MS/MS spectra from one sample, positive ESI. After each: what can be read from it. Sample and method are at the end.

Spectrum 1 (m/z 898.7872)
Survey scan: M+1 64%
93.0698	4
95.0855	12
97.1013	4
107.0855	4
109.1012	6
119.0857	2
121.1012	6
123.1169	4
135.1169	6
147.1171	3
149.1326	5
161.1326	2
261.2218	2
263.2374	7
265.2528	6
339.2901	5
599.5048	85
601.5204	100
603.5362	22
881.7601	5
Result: [M+NH4]+ of TG 54:5, C57H100O6 (rule-based lipid annotation). It comes off at 12.1 min. CE 35.
Annotated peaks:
- 881.7601: C57H101O6+
- 603.5362: C39H71O4+
- 601.5204: C39H69O4+
- 599.5048: C39H67O4+
- 339.2901: C21H39O3+
- 265.2528: C18H33O+
- 263.2374: C18H31O+
- 149.1326: C11H17+
- 109.1012: C8H13+
- 107.0855: C8H11+
- 95.0855: C7H11+
- 93.0698: C7H9+

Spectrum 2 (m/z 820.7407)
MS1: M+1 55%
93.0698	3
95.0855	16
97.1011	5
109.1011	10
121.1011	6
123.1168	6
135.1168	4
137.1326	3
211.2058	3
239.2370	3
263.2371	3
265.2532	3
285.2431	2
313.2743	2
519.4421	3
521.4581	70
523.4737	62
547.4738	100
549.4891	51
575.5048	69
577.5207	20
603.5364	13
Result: [M+NH4]+ of TG 48:2, C51H94O6 (rule-based lipid annotation). It comes off at 12.0 min. CE 35.
Annotated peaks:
- 603.5364: C39H71O4+
- 577.5207: C37H69O4+
- 575.5048: C37H67O4+
- 549.4891: C35H65O4+
- 547.4738: C35H63O4+
- 523.4737: C33H63O4+
- 521.4581: C33H61O4+
- 123.1168: C9H15+
- 109.1011: C8H13+
- 97.1011: C7H13+
- 95.0855: C7H11+

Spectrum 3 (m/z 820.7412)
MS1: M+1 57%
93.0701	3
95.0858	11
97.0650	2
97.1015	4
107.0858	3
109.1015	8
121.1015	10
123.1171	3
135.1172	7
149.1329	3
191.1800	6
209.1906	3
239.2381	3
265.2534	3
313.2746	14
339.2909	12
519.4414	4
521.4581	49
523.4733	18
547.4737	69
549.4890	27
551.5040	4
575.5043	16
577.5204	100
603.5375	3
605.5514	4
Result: [M+NH4]+ of TG 48:2, C51H94O6 (rule-based lipid annotation). It comes off at 12.1 min. CE 35.
Annotated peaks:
- 605.5514: C39H73O4+
- 577.5204: C37H69O4+
- 575.5043: C37H67O4+
- 551.5040: C35H67O4+
- 549.4890: C35H65O4+
- 547.4737: C35H63O4+
- 523.4733: C33H63O4+
- 521.4581: C33H61O4+
- 339.2909: C21H39O3+
- 313.2746: C19H37O3+
- 191.1800: C14H23+
- 109.1015: C8H13+
- 95.0858: C7H11+

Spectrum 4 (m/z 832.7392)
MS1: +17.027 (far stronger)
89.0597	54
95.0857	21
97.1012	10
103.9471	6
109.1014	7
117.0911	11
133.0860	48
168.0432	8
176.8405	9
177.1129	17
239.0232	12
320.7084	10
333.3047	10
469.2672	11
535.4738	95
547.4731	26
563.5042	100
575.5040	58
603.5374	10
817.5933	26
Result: Level 3: TG 49:3 | C52H94O6 | [M+NH4]+. Only the total of carbons and double bonds is known. It comes off at 12.0 min. CE 35.
Annotated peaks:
- 603.5374: C39H71O4+
- 575.5040: C37H67O4+
- 563.5042: C36H67O4+
- 547.4731: C35H63O4+
- 535.4738: C34H63O4+
- 117.0911: C6H13O2+
- 109.1014: C8H13+
- 97.1012: C7H13+
- 95.0857: C7H11+

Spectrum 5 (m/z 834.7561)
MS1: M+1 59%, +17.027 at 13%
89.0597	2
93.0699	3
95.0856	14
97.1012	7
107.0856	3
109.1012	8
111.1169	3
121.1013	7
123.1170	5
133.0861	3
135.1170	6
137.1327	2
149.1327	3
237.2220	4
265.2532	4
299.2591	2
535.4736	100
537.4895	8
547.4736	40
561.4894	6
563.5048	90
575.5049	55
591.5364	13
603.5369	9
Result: Lipid: TG 49:2 (C52H96O6, [M+NH4]+). It comes off at 12.1 min. CE 35.
Annotated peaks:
- 603.5369: C39H71O4+
- 591.5364: C38H71O4+
- 575.5049: C37H67O4+
- 563.5048: C36H67O4+
- 561.4894: C36H65O4+
- 547.4736: C35H63O4+
- 537.4895: C34H65O4+
- 535.4736: C34H63O4+
- 123.1170: C9H15+
- 109.1012: C8H13+
- 97.1012: C7H13+
- 95.0856: C7H11+

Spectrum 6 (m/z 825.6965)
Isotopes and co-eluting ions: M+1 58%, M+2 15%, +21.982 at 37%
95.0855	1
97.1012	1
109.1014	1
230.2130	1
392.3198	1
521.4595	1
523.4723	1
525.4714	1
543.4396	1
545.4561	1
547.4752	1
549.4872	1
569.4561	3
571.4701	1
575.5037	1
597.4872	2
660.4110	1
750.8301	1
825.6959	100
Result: Ion C51H94NaO6+, likely [M+Na]+ of C51H94O6; structure open. Class: Glycerolipids. It comes off at 12.0 min. CE 35.
Annotated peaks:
- 825.6959: C51H94NaO6+ (precursor)
- 597.4872: C37H66NaO4+
- 569.4561: C35H62NaO4+
- 109.1014: C8H13+
- 97.1012: C7H13+
- 95.0855: C7H11+

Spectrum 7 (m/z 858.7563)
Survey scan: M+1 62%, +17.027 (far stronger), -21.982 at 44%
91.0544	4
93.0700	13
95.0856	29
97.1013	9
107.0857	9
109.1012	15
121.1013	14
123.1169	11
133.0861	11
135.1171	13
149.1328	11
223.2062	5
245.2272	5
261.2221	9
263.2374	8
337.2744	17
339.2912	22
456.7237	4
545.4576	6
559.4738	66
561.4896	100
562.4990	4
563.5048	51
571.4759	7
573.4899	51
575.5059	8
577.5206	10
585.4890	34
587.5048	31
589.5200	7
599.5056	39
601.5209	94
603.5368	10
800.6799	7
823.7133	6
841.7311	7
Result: Composition C54H100NO6+; not identified further. Class: Glycerolipids. It comes off at 11.9 min. CE 35.
Annotated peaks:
- 841.7311: C54H97O6+
- 800.6799: C50H90NO6+
- 603.5368: C39H71O4+
- 601.5209: C39H69O4+
- 599.5056: C39H67O4+
- 589.5200: C38H69O4+
- 587.5048: C38H67O4+
- 585.4890: C38H65O4+
- 577.5206: C37H69O4+
- 575.5059: C37H67O4+
- 573.4899: C37H65O4+
- 563.5048: C36H67O4+
- 561.4896: C36H65O4+
- 559.4738: C36H63O4+
- 545.4576: C35H61O4+
- 339.2912: C24H37N+•
- 337.2744: C21H37O3+
- 263.2374: C18H31O+
- 261.2221: C18H29O+
- 245.2272: C18H29+
- 223.2062: C15H27O+
- 149.1328: C11H17+
- 123.1169: C9H15+
- 109.1012: C8H13+
- 107.0857: C8H11+
- 97.1013: C7H13+
- 95.0856: C7H11+
- 93.0700: C7H9+
- 91.0544: C7H7+

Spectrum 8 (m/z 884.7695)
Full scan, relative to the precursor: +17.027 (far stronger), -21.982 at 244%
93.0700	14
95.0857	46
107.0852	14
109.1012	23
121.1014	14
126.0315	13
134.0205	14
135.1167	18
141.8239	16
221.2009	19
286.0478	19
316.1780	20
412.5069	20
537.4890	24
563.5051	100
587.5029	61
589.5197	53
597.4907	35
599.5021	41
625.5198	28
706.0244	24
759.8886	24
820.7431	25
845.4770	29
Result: Ion C56H102NO6+, likely [M+NH4]+ of C56H98O6; structure open. Class: Glycerolipids. It comes off at 12.0 min. CE 35.
Annotated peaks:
- 625.5198: C41H69O4+
- 599.5021: C39H67O4+
- 597.4907: C39H65O4+
- 589.5197: C38H69O4+
- 587.5029: C38H67O4+
- 563.5051: C36H67O4+
- 537.4890: C34H65O4+
- 126.0315: C6H6O3+•
- 109.1012: C8H13+
- 107.0852: C8H11+
- 95.0857: C7H11+
- 93.0700: C7H9+

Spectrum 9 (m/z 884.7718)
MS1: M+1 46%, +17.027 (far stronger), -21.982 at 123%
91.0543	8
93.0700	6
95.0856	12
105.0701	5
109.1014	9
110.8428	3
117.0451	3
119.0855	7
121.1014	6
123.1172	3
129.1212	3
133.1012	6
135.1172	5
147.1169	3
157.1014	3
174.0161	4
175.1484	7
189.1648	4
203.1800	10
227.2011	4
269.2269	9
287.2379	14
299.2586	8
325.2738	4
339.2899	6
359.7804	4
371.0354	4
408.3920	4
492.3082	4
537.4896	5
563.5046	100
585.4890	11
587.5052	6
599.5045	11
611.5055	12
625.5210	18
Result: Ion C56H102NO6+, likely [M+NH4]+ of C56H98O6; structure open. Class: Glycerolipids. It comes off at 12.1 min. CE 35.
Annotated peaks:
- 625.5210: C41H69O4+
- 611.5055: C40H67O4+
- 599.5045: C39H67O4+
- 587.5052: C38H67O4+
- 585.4890: C38H65O4+
- 563.5046: C36H67O4+
- 537.4896: C34H65O4+
- 339.2899: C21H39O3+
- 325.2738: C20H37O3+
- 299.2586: C18H35O3+
- 287.2379: C20H31O+
- 269.2269: C20H29+
- 227.2011: C14H27O2+
- 203.1800: C15H23+
- 189.1648: C14H21+
- 175.1484: C13H19+
- 133.1012: C10H13+
- 119.0855: C9H11+
- 109.1014: C8H13+
- 105.0701: C8H9+
- 95.0856: C7H11+
- 93.0700: C7H9+
- 91.0543: C7H7+

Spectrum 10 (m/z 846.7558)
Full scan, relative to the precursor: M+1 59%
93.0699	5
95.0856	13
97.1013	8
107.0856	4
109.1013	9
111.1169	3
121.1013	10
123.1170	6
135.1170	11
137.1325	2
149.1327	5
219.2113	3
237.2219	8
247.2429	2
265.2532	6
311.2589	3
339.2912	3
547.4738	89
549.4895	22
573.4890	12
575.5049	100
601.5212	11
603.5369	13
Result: [M+NH4]+ of TG 50:3, C53H96O6 (rule-based lipid annotation). It comes off at 11.9 min. CE 35.
Annotated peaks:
- 603.5369: C39H71O4+
- 601.5212: C39H69O4+
- 575.5049: C37H67O4+
- 573.4890: C37H65O4+
- 549.4895: C35H65O4+
- 547.4738: C35H63O4+
- 265.2532: C18H33O+
- 237.2219: C16H29O+
- 149.1327: C11H17+
- 123.1170: C9H15+
- 109.1013: C8H13+
- 97.1013: C7H13+
- 95.0856: C7H11+
- 93.0699: C7H9+

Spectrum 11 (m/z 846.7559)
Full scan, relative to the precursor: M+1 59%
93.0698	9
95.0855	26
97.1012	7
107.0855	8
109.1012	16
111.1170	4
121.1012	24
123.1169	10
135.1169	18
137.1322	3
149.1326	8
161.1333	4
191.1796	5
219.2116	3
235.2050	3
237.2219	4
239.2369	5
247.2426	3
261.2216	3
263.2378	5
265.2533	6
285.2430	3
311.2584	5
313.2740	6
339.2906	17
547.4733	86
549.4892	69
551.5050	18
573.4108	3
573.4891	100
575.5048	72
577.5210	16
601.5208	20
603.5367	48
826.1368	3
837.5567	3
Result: triacylglycerol; TG 50:3; C53H96O6; [M+NH4]+. It comes off at 12.1 min. CE 35.
Annotated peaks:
- 603.5367: C39H71O4+
- 601.5208: C39H69O4+
- 577.5210: C37H69O4+
- 575.5048: C37H67O4+
- 573.4891: C37H65O4+
- 551.5050: C35H67O4+
- 549.4892: C35H65O4+
- 547.4733: C35H63O4+
- 339.2906: C21H39O3+
- 313.2740: C19H37O3+
- 311.2584: C19H35O3+
- 265.2533: C18H33O+
- 263.2378: C18H31O+
- 239.2369: C16H31O+
- 191.1796: C14H23+
- 149.1326: C11H17+
- 123.1169: C9H15+
- 109.1012: C8H13+
- 107.0855: C8H11+
- 97.1012: C7H13+
- 95.0855: C7H11+
- 93.0698: C7H9+

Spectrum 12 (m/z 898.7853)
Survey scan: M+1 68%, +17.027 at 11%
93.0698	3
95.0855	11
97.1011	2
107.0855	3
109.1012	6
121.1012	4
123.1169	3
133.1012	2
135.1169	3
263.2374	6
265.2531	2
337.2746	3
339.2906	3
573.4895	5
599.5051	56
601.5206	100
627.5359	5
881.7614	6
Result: [M+NH4]+ of TG 54:5, C57H100O6 (rule-based lipid annotation). It comes off at 12.0 min. CE 35.
Annotated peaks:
- 881.7614: C57H101O6+
- 627.5359: C41H71O4+
- 601.5206: C39H69O4+
- 599.5051: C39H67O4+
- 573.4895: C37H65O4+
- 263.2374: C18H31O+
- 109.1012: C8H13+
- 95.0855: C7H11+

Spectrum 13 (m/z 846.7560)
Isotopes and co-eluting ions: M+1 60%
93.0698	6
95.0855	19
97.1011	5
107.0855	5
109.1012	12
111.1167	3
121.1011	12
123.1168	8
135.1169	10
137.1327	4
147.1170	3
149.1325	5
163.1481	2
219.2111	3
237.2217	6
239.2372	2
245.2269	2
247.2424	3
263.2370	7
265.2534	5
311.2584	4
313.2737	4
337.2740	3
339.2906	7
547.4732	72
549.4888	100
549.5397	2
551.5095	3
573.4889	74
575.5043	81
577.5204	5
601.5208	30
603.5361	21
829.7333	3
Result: Level 3: TG 50:3 | C53H96O6 | [M+NH4]+. Sum composition; the individual chains are not resolved. It comes off at 12.1 min. CE 35.
Annotated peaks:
- 603.5361: C39H71O4+
- 601.5208: C39H69O4+
- 577.5204: C37H69O4+
- 575.5043: C37H67O4+
- 573.4889: C37H65O4+
- 549.4888: C35H65O4+
- 547.4732: C35H63O4+
- 339.2906: C21H39O3+
- 311.2584: C19H35O3+
- 265.2534: C18H33O+
- 263.2370: C18H31O+
- 237.2217: C16H29O+
- 149.1325: C11H17+
- 137.1327: C10H17+
- 123.1168: C9H15+
- 109.1012: C8H13+
- 107.0855: C8H11+
- 97.1011: C7H13+
- 95.0855: C7H11+
- 93.0698: C7H9+

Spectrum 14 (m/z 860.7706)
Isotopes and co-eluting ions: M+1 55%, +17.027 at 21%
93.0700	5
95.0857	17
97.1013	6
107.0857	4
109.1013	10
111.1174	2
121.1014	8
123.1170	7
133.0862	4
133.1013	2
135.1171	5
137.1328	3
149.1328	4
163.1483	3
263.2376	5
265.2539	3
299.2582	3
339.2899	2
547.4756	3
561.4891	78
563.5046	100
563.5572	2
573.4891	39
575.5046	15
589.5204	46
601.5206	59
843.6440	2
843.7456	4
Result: Level 3: TG 51:3 | C54H98O6 | [M+NH4]+. It comes off at 12.1 min. CE 35.
Annotated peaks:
- 601.5206: C39H69O4+
- 589.5204: C38H69O4+
- 575.5046: C37H67O4+
- 573.4891: C37H65O4+
- 563.5046: C36H67O4+
- 561.4891: C36H65O4+
- 263.2376: C18H31O+
- 123.1170: C9H15+
- 109.1013: C8H13+
- 97.1013: C7H13+
- 95.0857: C7H11+
- 93.0700: C7H9+

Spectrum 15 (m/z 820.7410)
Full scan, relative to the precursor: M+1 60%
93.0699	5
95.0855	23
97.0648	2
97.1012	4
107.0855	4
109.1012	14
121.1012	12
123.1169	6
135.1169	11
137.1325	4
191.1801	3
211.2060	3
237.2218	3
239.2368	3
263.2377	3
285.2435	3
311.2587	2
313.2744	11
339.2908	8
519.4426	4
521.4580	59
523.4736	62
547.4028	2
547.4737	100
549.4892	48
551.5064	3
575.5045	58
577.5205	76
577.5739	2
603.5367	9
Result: Lipid: TG 48:2 (C51H94O6, [M+NH4]+). Sum composition; the individual chains are not resolved. It comes off at 12.1 min. CE 35.
Annotated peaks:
- 603.5367: C39H71O4+
- 577.5205: C37H69O4+
- 575.5045: C37H67O4+
- 549.4892: C35H65O4+
- 547.4737: C35H63O4+
- 523.4736: C33H63O4+
- 521.4580: C33H61O4+
- 519.4426: C33H59O4+
- 339.2908: C21H39O3+
- 313.2744: C19H37O3+
- 137.1325: C10H17+
- 123.1169: C9H15+
- 109.1012: C8H13+
- 107.0855: C8H11+
- 97.1012: C7H13+
- 95.0855: C7H11+
- 93.0699: C7H9+

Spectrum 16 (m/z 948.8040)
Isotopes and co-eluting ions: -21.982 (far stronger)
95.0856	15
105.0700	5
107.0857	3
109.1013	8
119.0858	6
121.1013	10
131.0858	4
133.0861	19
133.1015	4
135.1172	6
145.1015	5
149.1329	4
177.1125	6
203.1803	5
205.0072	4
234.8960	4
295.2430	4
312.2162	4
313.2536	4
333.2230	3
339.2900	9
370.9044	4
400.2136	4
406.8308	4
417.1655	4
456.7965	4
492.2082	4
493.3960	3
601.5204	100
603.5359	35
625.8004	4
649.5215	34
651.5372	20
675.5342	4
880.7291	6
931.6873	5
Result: Ion C61H106NO6+, likely [M+NH4]+ of C61H102O6; structure open. Class: Glycerolipids. It comes off at 12.1 min. CE 35.
Annotated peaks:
- 651.5372: C43H71O4+
- 649.5215: C43H69O4+
- 603.5359: C39H71O4+
- 601.5204: C39H69O4+
- 339.2900: C21H39O3+
- 295.2430: C22H31+
- 203.1803: C15H23+
- 149.1329: C11H17+
- 145.1015: C11H13+
- 133.1015: C10H13+
- 131.0858: C10H11+
- 119.0858: C9H11+
- 109.1013: C8H13+
- 105.0700: C8H9+
- 95.0856: C7H11+

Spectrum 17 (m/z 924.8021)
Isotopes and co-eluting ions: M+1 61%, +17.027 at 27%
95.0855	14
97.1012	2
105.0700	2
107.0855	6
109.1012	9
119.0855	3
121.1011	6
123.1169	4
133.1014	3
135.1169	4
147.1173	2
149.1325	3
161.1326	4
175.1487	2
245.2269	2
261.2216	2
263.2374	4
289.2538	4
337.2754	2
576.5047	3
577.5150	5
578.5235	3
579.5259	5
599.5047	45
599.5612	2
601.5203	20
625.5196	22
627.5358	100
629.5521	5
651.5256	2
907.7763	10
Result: triacylglycerol; TG 56:6; C59H102O6; [M+NH4]+. It comes off at 12.1 min. CE 35.
Annotated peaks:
- 907.7763: C59H103O6+
- 629.5521: C41H73O4+
- 627.5358: C41H71O4+
- 625.5196: C41H69O4+
- 601.5203: C39H69O4+
- 599.5047: C39H67O4+
- 289.2538: C20H33O+
- 263.2374: C18H31O+
- 161.1326: C12H17+
- 109.1012: C8H13+
- 107.0855: C8H11+
- 95.0855: C7H11+

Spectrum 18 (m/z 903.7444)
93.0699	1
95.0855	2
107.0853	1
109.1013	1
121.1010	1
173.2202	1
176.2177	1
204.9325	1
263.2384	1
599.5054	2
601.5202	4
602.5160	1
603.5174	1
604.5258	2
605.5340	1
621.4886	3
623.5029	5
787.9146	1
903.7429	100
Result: Ion C57H100NaO6+, likely [M+Na]+ of C57H100O6; structure open. Class: Glycerolipids. It comes off at 12.0 min. CE 35.
Annotated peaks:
- 903.7429: C57H100NaO6+ (precursor)
- 621.4886: C41H65O4+
- 601.5202: C39H69O4+
- 599.5054: C39H67O4+
- 109.1013: C8H13+
- 107.0853: C8H11+
- 95.0855: C7H11+
- 93.0699: C7H9+

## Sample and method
Source: Homo sapiens
Acquired on: Obitrap ID-X Tribrid
Material: tibial bone
Time: 2-10 days (fresh, pre-placement)
Decomposition stage: Fresh
Clinical group: deceased body donor
Method: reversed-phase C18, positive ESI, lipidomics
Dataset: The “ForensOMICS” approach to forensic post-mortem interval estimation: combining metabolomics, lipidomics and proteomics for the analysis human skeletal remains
